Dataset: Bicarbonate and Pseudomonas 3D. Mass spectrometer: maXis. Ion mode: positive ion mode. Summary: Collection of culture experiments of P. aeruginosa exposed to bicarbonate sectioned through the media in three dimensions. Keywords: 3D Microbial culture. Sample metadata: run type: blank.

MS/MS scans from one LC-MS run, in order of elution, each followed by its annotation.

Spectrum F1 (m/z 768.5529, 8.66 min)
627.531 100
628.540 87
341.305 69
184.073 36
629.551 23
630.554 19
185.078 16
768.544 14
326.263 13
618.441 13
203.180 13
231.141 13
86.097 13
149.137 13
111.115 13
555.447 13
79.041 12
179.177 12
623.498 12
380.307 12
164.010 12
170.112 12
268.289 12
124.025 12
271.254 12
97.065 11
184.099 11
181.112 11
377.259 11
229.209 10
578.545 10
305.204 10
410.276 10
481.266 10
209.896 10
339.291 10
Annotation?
Ion formula C43H79NO8P+; adduct and structure open. Class: Glycerophospholipids. Confidence 0.97.
Peak formulas, by exact mass: 79.041 = C5H5N+•; 86.097 = C5H12N+; 97.065 = C6H9O+; 111.115 = C8H15+; 124.025 = C2H6NO5+; 164.010 = C4H7NO4P+; 203.180 = C15H23+; 341.305 = C21H41O3+; 618.441 = C37H63O5P+•; 627.531 = C41H71O4+; 628.540 = C37H75NO4P+; 629.551 = C41H73O4+; 768.544 = C43H79NO8P+ precursor

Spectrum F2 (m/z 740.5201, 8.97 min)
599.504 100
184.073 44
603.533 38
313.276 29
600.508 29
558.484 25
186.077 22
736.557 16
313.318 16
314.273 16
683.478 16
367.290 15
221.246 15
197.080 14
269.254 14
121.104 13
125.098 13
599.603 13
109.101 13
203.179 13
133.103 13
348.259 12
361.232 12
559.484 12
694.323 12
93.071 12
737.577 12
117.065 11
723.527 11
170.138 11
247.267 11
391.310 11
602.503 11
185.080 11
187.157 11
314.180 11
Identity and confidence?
Ion formula C41H75NO8P+; adduct and structure open. Class: Glycerophospholipids. Confidence 0.96.
Peak formulas, by exact mass: 93.071 = C7H9+; 109.101 = C8H13+; 185.080 = C9H13O4+; 186.077 = C8H12NO4+; 197.080 = C10H13O4+; 203.179 = C15H23+; 599.504 = C39H67O4+; 603.533 = C39H71O4+

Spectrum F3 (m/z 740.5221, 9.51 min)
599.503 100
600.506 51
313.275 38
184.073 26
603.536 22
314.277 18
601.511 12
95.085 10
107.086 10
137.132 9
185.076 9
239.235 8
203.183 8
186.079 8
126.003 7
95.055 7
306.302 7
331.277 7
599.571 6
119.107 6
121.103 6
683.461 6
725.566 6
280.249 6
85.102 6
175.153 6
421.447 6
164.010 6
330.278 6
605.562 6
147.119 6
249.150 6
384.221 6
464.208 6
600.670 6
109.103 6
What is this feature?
Ion formula C41H75NO8P+; adduct and structure open. Class: Glycerophospholipids. Confidence 1.00.
Peak formulas, by exact mass: 85.102 = C6H13+; 95.085 = C7H11+; 107.086 = C8H11+; 119.107 = C6H15O2+; 137.132 = C10H17+; 164.010 = C4H7NO4P+; 249.150 = C15H21O3+; 313.275 = C19H37O3+; 330.278 = C22H36NO+; 599.503 = C39H67O4+; 600.506 = C35H71NO4P+; 603.536 = C39H71O4+; 683.461 = C38H68O8P+ (loss of C3H7N)

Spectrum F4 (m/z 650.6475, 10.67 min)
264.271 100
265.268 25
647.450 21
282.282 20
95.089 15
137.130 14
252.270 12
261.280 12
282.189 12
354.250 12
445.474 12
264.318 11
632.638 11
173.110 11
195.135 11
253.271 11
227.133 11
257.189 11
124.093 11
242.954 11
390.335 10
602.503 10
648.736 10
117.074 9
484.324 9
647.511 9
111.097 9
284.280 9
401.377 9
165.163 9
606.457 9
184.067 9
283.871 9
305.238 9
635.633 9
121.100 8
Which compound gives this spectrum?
Cer 18:1;O2/24:0, C42H83NO3, [M+H]+; ceramide by its class-specific fragments.
Peak formulas, by exact mass: 121.100 = C9H13+; 165.163 = C12H21+; 252.270 = C17H34N+; 445.474 = C32H61+; 632.638 = C42H82NO2+ (loss of H2O)
